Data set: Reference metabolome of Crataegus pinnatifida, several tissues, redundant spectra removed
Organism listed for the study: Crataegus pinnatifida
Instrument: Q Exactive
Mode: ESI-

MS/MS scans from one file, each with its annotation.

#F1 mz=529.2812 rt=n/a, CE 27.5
(55.0191, 0.08) "C3H3O-"
(57.0346, 0.23) "C3H5O-"
(67.0190, 0.11) "C4H3O-"
(69.0347, 0.06) "C4H5O-"
(81.0346, 0.12) "C5H5O-"
(83.0139, 0.06) "C4H3O2-"
(83.0504, 0.28) "C5H7O-"
(84.0217, 0.17)
(85.0296, 1.00) "C4H5O2-"
(105.0713, 0.08) "C8H9-"
(111.0456, 0.11) "C6H7O2-"
(133.0661, 0.17) "C9H9O-"
(147.0818, 0.08) "C10H11O-"
(341.2121, 0.05) "C22H29O3- (loss of C8H12O5)"
(467.2812, 0.10) "C29H39O5- (loss of CH2O3)"
(485.2917, 0.40) "C29H41O6- (loss of CO2)"
(501.2856, 0.21) "C29H41O7- (loss of CO)"
(529.2809, 0.78) "C30H41O8- precursor"
Which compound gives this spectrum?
The ion is C30H41O8-.

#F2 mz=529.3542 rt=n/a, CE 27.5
(59.0139, 1.00) "C2H3O2-"
(92.1012, 0.03)
(425.3438, 0.09) "C29H45O2- (loss of C3H4O4)"
(469.3334, 0.13) "C30H45O4- (loss of C2H4O2)"
Annotation?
The ion is C32H49O6-. Class: Prenol lipids.

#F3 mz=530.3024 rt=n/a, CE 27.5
(59.0141, 0.06) "C2H3O2-"
(61.9884, 0.18)
(78.9591, 0.20)
(152.9963, 0.02)
(168.0439, 0.02)
(191.0558, 0.03)
(224.0693, 0.06)
(255.2335, 1.00) "C16H31O2-"
(480.3103, 0.54)
What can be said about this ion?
The ion is C24H50ClNO7P-. Class: Glycerophospholipids.

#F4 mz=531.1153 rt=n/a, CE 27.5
(85.0296, 0.12) "C4H5O2-"
(93.0347, 0.07) "C6H5O-"
(109.0297, 0.20) "C6H5O2-"
(145.0300, 0.10) "C9H5O2-"
(147.0456, 0.11) "C9H7O2-"
(157.0296, 0.09)
(159.0454, 0.14) "C10H7O2-"
(185.0241, 0.05)
(191.0564, 0.77) "C7H11O6-"
(201.1138, 0.15)
(229.0146, 0.49)
(249.0554, 0.10) "C16H9O3-"
(267.0664, 0.26) "C16H11O4-"
(277.0511, 0.18) "C17H9O4-"
(293.0464, 0.08) "C17H9O5-"
(295.0616, 0.35) "C17H11O5-"
(339.0517, 1.00) "C18H11O7- (loss of C7H12O6)"
(531.1138, 0.18) "C25H23O13- precursor"
Best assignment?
C25H23O13-; most likely C25H24O13 as [M-H]-. No structure assigned.
Ranked candidates for C25H24O13 [M-H]-: O=C(O)CC1OCC(O)C(O)C1OC(=O)C1=Cc2cc(O)c(O)cc2C(c2ccc(O)c(O)c2)C1C(=O)O, p=0.25; O=C(O)C1=Cc2cc(O)c(O)cc2C(c2ccc(O)c(O)c2)C1C(=O)OC1CC(O)(C(=O)O)CC(O)C1O (in silico), p=0.04; not listed, p=0.71

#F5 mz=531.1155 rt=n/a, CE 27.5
(85.0295, 0.13) "C4H5O2-"
(93.0345, 0.10) "C6H5O-"
(109.0295, 0.24) "C6H5O2-"
(145.0296, 0.11) "C9H5O2-"
(147.0452, 0.14) "C9H7O2-"
(157.0294, 0.08)
(159.0452, 0.15) "C10H7O2-"
(185.0243, 0.07)
(191.0563, 0.79) "C7H11O6-"
(229.0143, 0.50)
(239.0721, 0.05) "C15H11O3-"
(249.0559, 0.13) "C16H9O3-"
(267.0667, 0.31) "C16H11O4-"
(277.0511, 0.21) "C17H9O4-"
(293.0463, 0.08) "C17H9O5-"
(295.0617, 0.38) "C17H11O5-"
(339.0516, 1.00) "C18H11O7- (loss of C7H12O6)"
(531.1141, 0.19) "C25H23O13- precursor"
What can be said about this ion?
C25H23O13-; most likely C25H24O13 as [M-H]-. No structure assigned.
Ranked candidates for C25H24O13 [M-H]-: O=C(O)CC1OCC(O)C(O)C1OC(=O)C1=Cc2cc(O)c(O)cc2C(c2ccc(O)c(O)c2)C1C(=O)O, p=0.25; O=C(O)C1=Cc2cc(O)c(O)cc2C(c2ccc(O)c(O)c2)C1C(=O)OC1CC(O)(C(=O)O)CC(O)C1O (in silico), p=0.04; not listed, p=0.71

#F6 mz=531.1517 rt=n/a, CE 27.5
(59.0139, 0.09) "C2H3O2-"
(71.0139, 0.03)
(93.0347, 0.03)
(119.0503, 1.00) "C8H7O-"
(145.0296, 0.04)
(150.0327, 0.03)
(163.0402, 0.32) "C9H7O3-"
(175.0040, 0.08)
(176.0118, 0.17)
(177.0562, 0.09) "C10H9O3-"
(190.0273, 0.18) "C10H6O4-•"
(191.0355, 0.17) "C10H7O4-"
(205.0511, 0.18) "C11H9O4-"
(209.0456, 0.03)
(223.0614, 0.03)
(353.0888, 0.14) "C16H17O9- (loss of C10H10O3)"
(367.1042, 0.14) "C17H19O9- (loss of C9H8O3)"
(531.1501, 0.18) "C26H27O12- precursor"
Which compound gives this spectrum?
C26H27O12-; most likely C26H28O12 as [M-H]-. No structure assigned.

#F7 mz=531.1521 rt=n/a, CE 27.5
(59.0138, 0.21) "C2H3O2-"
(61.9883, 0.35)
(71.0137, 0.11) "C3H3O2-"
(85.0296, 0.08) "C4H5O2-"
(89.0245, 0.08) "C3H5O3-"
(93.0344, 0.10) "C6H5O-"
(101.0246, 0.09) "C4H5O3-"
(119.0502, 1.00) "C8H7O-"
(137.0241, 0.08) "C7H5O3-"
(163.0401, 0.58) "C9H7O3-"
(175.0036, 0.13)
(190.0272, 0.34) "C10H6O4-•"
(191.0564, 0.06) "C7H11O6-"
(204.0426, 0.07)
(205.0508, 0.27) "C11H9O4-"
(367.1032, 0.18) "C17H19O9- (loss of C9H8O3)"
(471.0674, 0.10)
(531.1488, 0.14) "C26H27O12- precursor"
What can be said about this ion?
The ion is C26H27O12-.

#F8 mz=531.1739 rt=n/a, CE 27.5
(59.0138, 0.22) "C2H3O2-"
(71.0139, 0.16) "C3H3O2-"
(85.0294, 0.07) "C4H5O2-"
(89.0244, 0.13) "C3H5O3-"
(101.0246, 0.11) "C4H5O3-"
(113.0244, 0.06) "C5H5O3-"
(132.0216, 0.20)
(134.0374, 0.44) "C8H6O2-•"
(160.0166, 1.00)
(161.0457, 0.08) "C6H9O5-"
(175.0401, 0.92) "C10H7O3-"
(176.0476, 0.06)
(191.0717, 0.09) "C11H11O3-"
(193.0508, 0.37) "C10H9O4-"
(235.0611, 0.19) "C12H11O5-"
(470.2346, 0.06)
(471.2317, 0.07)
(531.1727, 0.68) "C23H31O14- precursor"
Identity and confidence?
C23H31O14-; most likely C23H32O14 as [M-H]-. No structure assigned. Class: Cinnamic acids and derivatives.

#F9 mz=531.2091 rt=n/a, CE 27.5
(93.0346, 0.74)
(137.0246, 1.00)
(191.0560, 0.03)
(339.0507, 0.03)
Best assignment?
Unknown.

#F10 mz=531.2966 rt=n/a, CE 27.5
(55.0189, 0.04) "C3H3O-"
(57.0346, 0.13) "C3H5O-"
(59.0138, 0.12) "C2H3O2-"
(81.0345, 0.06) "C5H5O-"
(83.0140, 0.05) "C4H3O2-"
(83.0502, 0.09) "C5H7O-"
(84.0217, 0.06)
(85.0295, 0.55) "C4H5O2-"
(111.0456, 0.05) "C6H7O2-"
(135.0818, 0.18) "C9H11O-"
(137.0611, 0.06) "C8H9O2-"
(149.0974, 0.15) "C10H13O-"
(178.0637, 0.64) "C10H10O3-•"
(193.0871, 0.08) "C11H13O3-"
(245.1551, 0.14) "C16H21O2-"
(407.2450, 0.09) "C23H35O6- (loss of C7H8O2)"
(487.3080, 0.30) "C29H43O6- (loss of CO2)"
(531.2975, 1.00) "C30H43O8- precursor"
Which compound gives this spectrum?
C30H43O8-; most likely C30H44O8 as [M-H]-. No structure assigned.

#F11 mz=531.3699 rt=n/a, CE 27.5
(59.0139, 1.00) "C2H3O2-"
(409.3112, 0.06) "C28H41O2- (loss of C4H10O4)"
(453.3385, 0.36) "C30H45O3- (loss of C2H6O3)"
(471.3503, 0.43)
What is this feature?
The ion is C32H51O6-.

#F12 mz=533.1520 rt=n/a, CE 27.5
(59.0139, 0.56) "C2H3O2-"
(71.0138, 0.40) "C3H3O2-"
(75.0087, 0.45) "C2H3O3-"
(87.0088, 0.26) "C3H3O3-"
(89.0245, 0.24) "C3H5O3-"
(96.9602, 0.21)
(105.0194, 0.77) "C3H5O4-"
(119.0502, 0.20) "C8H7O-"
(134.0374, 0.65) "C8H6O2-•"
(145.0299, 0.46) "C9H5O2-"
(160.0168, 0.48)
(163.0402, 0.26) "C9H7O3-"
(175.0403, 0.57) "C10H7O3-"
(193.0510, 0.54) "C10H9O4-"
(235.0617, 0.32) "C12H11O5-"
(357.1046, 0.23) "C12H21O12- (loss of C10H8O3)"
(487.1458, 0.29) "C21H27O13- (loss of CH2O2)"
(533.1523, 1.00) "C22H29O15- precursor"
Best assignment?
The ion is C22H29O15-.

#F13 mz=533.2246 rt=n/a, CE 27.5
(59.0139, 0.68) "C2H3O2-"
(71.0139, 0.57) "C3H3O2-"
(73.0295, 0.19) "C3H5O2-"
(89.0245, 1.00) "C3H5O3-"
(99.0089, 0.34) "C4H3O3-"
(101.0245, 0.29) "C4H5O3-"
(121.0295, 0.15) "C7H5O2-"
(131.0354, 0.16) "C5H7O4-"
(135.0450, 0.20) "C8H7O2-"
(147.0450, 0.18) "C9H7O2-"
(149.0457, 0.44) "C5H9O5-"
(179.1084, 0.25) "C11H15O2-"
(191.0354, 0.32) "C10H7O4-"
(191.0562, 0.25) "C7H11O6-"
(209.0459, 0.31) "C10H9O5-"
(221.0457, 0.19) "C11H9O5-"
(221.1184, 0.22) "C13H17O3-"
(251.0560, 0.16) "C12H11O6-"
Which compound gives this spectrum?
The ion is C24H37O13-.

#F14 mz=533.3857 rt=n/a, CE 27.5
(59.0139, 1.00) "C2H3O2-"
(61.9883, 0.03)
(443.3548, 0.09) "C29H47O3- (loss of C3H6O3)"
(473.3718, 0.09)
What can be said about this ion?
The ion is C32H53O6-.

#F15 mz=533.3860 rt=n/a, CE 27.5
(59.0139, 1.00) "C2H3O2-"
(61.9884, 0.07)
(471.3456, 0.03)
(473.3674, 0.17)
Identity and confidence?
The ion is C32H53O6-.

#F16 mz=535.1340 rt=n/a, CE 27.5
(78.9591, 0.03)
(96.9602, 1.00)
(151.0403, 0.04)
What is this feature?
Not annotated.

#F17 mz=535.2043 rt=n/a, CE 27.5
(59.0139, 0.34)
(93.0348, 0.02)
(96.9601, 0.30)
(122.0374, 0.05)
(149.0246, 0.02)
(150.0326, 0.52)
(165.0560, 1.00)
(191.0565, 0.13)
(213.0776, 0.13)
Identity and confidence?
Unassigned.

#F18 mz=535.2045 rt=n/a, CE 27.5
(59.0139, 0.63) "C2H3O2-"
(61.9884, 0.10)
(71.0139, 0.44) "C3H3O2-"
(73.0295, 0.16) "C3H5O2-"
(89.0245, 1.00) "C3H5O3-"
(93.0346, 0.12) "C6H5O-"
(99.0089, 0.29) "C4H3O3-"
(101.0245, 0.30) "C4H5O3-"
(131.0354, 0.11) "C5H7O4-"
(133.0296, 0.11) "C8H5O2-"
(135.0452, 0.11) "C8H7O2-"
(149.0458, 0.31) "C5H9O5-"
(161.0247, 0.31) "C9H5O3-"
(173.0456, 0.14) "C7H9O5-"
(191.0566, 0.20) "C7H11O6-"
(293.0890, 0.09) "C11H17O9-"
(311.0997, 0.09)
(475.1816, 0.34) "C21H31O12- (loss of C2H4O2)"
What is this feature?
The ion is C23H35O14-.

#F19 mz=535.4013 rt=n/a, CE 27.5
(59.0139, 1.00) "C2H3O2-"
(61.9883, 0.16)
(97.0658, 0.20) "C6H9O-"
(359.2968, 0.07) "C24H39O2- (loss of C8H16O4)"
(445.3685, 0.04) "C29H49O3- (loss of C3H6O3)"
(475.3818, 0.51)
What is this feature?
The ion is C32H55O6-.

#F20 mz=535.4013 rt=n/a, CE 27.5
(59.0138, 1.00) "C2H3O2-"
(61.9883, 0.34)
(453.3360, 0.03)
(475.3799, 0.04)
Annotation?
The ion is C32H55O6-.

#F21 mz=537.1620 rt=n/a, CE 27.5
(59.0139, 0.05) "C2H3O2-"
(91.0190, 0.20)
(108.0219, 0.23) "C6H4O2-•"
(109.0298, 0.06) "C6H5O2-"
(123.0088, 0.07)
(135.0090, 0.18)
(137.0245, 0.03)
(146.9592, 0.03)
(152.0117, 0.21) "C7H4O4-•"
(190.9486, 0.03)
(243.0665, 1.00) "C14H11O4-"
(429.1061, 0.02)
(537.1566, 0.09) "C25H29O13- precursor"
Best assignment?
C25H29O13-; most likely C25H30O13 as [M-H]-. No structure assigned.

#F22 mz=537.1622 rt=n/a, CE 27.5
(59.0139, 0.03)
(91.0189, 0.19)
(108.0218, 0.23) "C6H4O2-•"
(109.0296, 0.06) "C6H5O2-"
(123.0087, 0.08)
(135.0088, 0.17)
(137.0245, 0.04) "C7H5O3-"
(152.0116, 0.22) "C7H4O4-•"
(190.9487, 0.03)
(243.0664, 1.00) "C14H11O4-"
(429.1047, 0.03)
(537.1581, 0.09) "C25H29O13- precursor"
Which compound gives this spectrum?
C25H29O13-; most likely C25H30O13 as [M-H]-. No structure assigned.

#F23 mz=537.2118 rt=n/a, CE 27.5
(59.0138, 0.25) "C2H3O2-"
(71.0140, 0.20) "C3H3O2-"
(73.0297, 0.08) "C3H5O2-"
(80.8742, 0.04)
(89.0245, 0.63) "C3H5O3-"
(99.0090, 0.07) "C4H3O3-"
(101.0247, 0.15) "C4H5O3-"
(145.0978, 0.04)
(149.0459, 0.33) "C5H9O5-"
(191.0561, 0.08) "C7H11O6-"
(203.0527, 0.03)
(221.0672, 0.06) "C8H13O7-"
(251.0760, 0.05)
(311.0984, 0.06) "C11H19O10-"
(395.8307, 0.04)
(418.2712, 0.04)
(442.8796, 0.04)
(537.2122, 1.00) "C24H38ClO11- precursor"
What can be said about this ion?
C24H38ClO11-; most likely C24H38O11 as [M+Cl]-. No structure assigned.
Ranked candidates for C24H38O11 [M+Cl]-: CC(=O)C=CC1=C(C)CC(OC2OC(COC3OCC(O)(CO)C3O)C(O)C(O)C2O)CC1(C)C, p=0.38; 3-Oxo-alpha-ionol 9-[apiosyl-(1->6)-glucoside], CC1=CC(=O)CC(C)(C)C1C=CC(C)OC1OC(COC2OCC(O)(CO)C2O)C(O)C(O)C1O, p=0.07; not listed, p=0.55

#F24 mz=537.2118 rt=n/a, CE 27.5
(59.0139, 0.26) "C2H3O2-"
(71.0140, 0.16) "C3H3O2-"
(73.0297, 0.05) "C3H5O2-"
(89.0246, 0.48) "C3H5O3-"
(92.1078, 0.05)
(99.0089, 0.11) "C4H3O3-"
(101.0246, 0.12) "C4H5O3-"
(131.0355, 0.03) "C5H7O4-"
(149.0459, 0.37) "C5H9O5-"
(185.1652, 0.02)
(191.0560, 0.10) "C7H11O6-"
(221.0667, 0.11) "C8H13O7-"
(251.0767, 0.09) "C9H15O8-"
(311.1001, 0.05)
(537.2115, 1.00) "C24H38ClO11- precursor"
What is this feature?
C24H38ClO11-; most likely C24H38O11 as [M+Cl]-. No structure assigned.
Ranked candidates for C24H38O11 [M+Cl]-: CC(=O)C=CC1=C(C)CC(OC2OC(COC3OCC(O)(CO)C3O)C(O)C(O)C2O)CC1(C)C, p=0.38; 3-Oxo-alpha-ionol 9-[apiosyl-(1->6)-glucoside], CC1=CC(=O)CC(C)(C)C1C=CC(C)OC1OC(COC2OCC(O)(CO)C2O)C(O)C(O)C1O, p=0.07; not listed, p=0.55

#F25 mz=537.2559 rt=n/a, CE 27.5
(55.0189, 0.11) "C3H3O-"
(59.0138, 1.00) "C2H3O2-"
(71.0138, 0.76) "C3H3O2-"
(73.0295, 0.21) "C3H5O2-"
(83.0138, 0.15) "C4H3O2-"
(85.0295, 0.39) "C4H5O2-"
(87.0087, 0.08) "C3H3O3-"
(89.0245, 0.51) "C3H5O3-"
(95.0138, 0.08) "C5H3O2-"
(99.0089, 0.09) "C4H3O3-"
(101.0244, 0.66) "C4H5O3-"
(113.0247, 0.40) "C5H5O3-"
(119.0353, 0.17) "C4H7O4-"
(161.0460, 0.22) "C6H9O5-"
(179.0562, 0.26) "C6H11O6-"
(221.0670, 0.23) "C8H13O7-"
(263.0775, 0.12) "C10H15O8-"
(477.2353, 0.91) "C22H37O11- (loss of C2H4O2)"
Best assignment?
The ion is C24H41O13-.

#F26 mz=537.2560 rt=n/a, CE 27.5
(59.0139, 0.67) "C2H3O2-"
(71.0138, 0.48) "C3H3O2-"
(73.0295, 0.20) "C3H5O2-"
(85.0296, 0.07) "C4H5O2-"
(89.0245, 1.00) "C3H5O3-"
(99.0088, 0.34) "C4H3O3-"
(101.0245, 0.25) "C4H5O3-"
(113.0246, 0.08) "C5H5O3-"
(125.0247, 0.07) "C6H5O3-"
(131.0349, 0.10) "C5H7O4-"
(149.0457, 0.29) "C5H9O5-"
(149.0973, 0.22) "C10H13O-"
(153.0926, 0.09) "C9H13O2-"
(167.1077, 0.20) "C10H15O2-"
(191.0563, 0.12) "C7H11O6-"
(267.0670, 0.06) "C16H11O4-"
(297.1133, 0.10)
(537.2560, 0.74) "C24H41O13- precursor"
What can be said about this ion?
C24H41O13-; most likely C24H42O13 as [M-H]-. No structure assigned.

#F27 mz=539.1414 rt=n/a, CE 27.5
(59.0139, 0.22) "C2H3O2-"
(71.0138, 0.23) "C3H3O2-"
(121.0296, 0.24) "C7H5O2-"
(123.0088, 0.55)
(137.0244, 0.27) "C7H5O3-"
(138.0324, 0.30) "C7H6O3-•"
(139.0402, 0.16) "C7H7O3-"
(153.0558, 0.28) "C8H9O3-"
(166.9987, 0.50)
(181.0144, 0.23) "C8H5O5-"
(182.0223, 1.00) "C8H6O5-•"
(183.0299, 0.47) "C8H7O5-"
(196.0377, 0.24) "C9H8O5-•"
(197.0456, 0.98) "C9H9O5-"
(327.0724, 0.52) "C14H15O9-"
(341.0879, 0.30) "C15H17O9- (loss of C9H10O5)"
(479.2135, 0.24)
(539.1386, 0.48) "C24H27O14- precursor"
What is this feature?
The ion is C24H27O14-. Class: Tannins.

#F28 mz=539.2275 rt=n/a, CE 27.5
(59.0139, 0.61) "C2H3O2-"
(61.9883, 0.23)
(71.0138, 0.40) "C3H3O2-"
(73.0296, 0.11) "C3H5O2-"
(85.0297, 0.19) "C4H5O2-"
(88.9880, 0.07) "C2HO4-"
(89.0247, 0.33) "C3H5O3-"
(99.0087, 0.11) "C4H3O3-"
(101.0243, 0.27) "C4H5O3-"
(113.0247, 0.12) "C5H5O3-"
(116.9287, 0.07)
(119.0503, 0.06) "C8H7O-"
(135.0451, 0.07) "C8H7O2-"
(149.0461, 0.12) "C5H9O5-"
(191.0566, 0.19) "C7H11O6-"
(479.2503, 0.37) "C22H39O11- (loss of C2HCl)"
(503.2501, 0.50) "C24H39O11- (loss of HCl)"
(539.2281, 1.00) "C24H40ClO11- precursor"
Annotation?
The ion is C24H40ClO11-.

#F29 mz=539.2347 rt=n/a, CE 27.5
(55.0188, 0.05)
(59.0139, 0.30) "C2H3O2-"
(71.0138, 0.34) "C3H3O2-"
(73.0295, 0.16) "C3H5O2-"
(83.0139, 0.08)
(85.0296, 0.15) "C4H5O2-"
(89.0245, 0.17) "C3H5O3-"
(99.0088, 0.07) "C4H3O3-"
(101.0244, 0.29) "C4H5O3-"
(113.0246, 0.12) "C5H5O3-"
(125.0246, 0.03)
(150.0326, 0.09)
(161.0460, 0.05) "C6H9O5-"
(165.0558, 0.08)
(185.1188, 0.05)
(347.1718, 0.45) "C16H27O8- (loss of C7H12O6)"
(479.2145, 1.00) "C21H35O12- (loss of C2H4O2)"
(491.1944, 0.07)
Best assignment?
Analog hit: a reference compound | CC1(C)C2CC=C(COC3OC(COC4OCC(O)(CO)C4O)C(O)C(O)C3O)C1C2 | [M+CH3COO]- | delta +34.0055 | +H2O2. 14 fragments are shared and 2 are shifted. Formula C21H36O12, [M+CH3COO]-. The link is tentative.
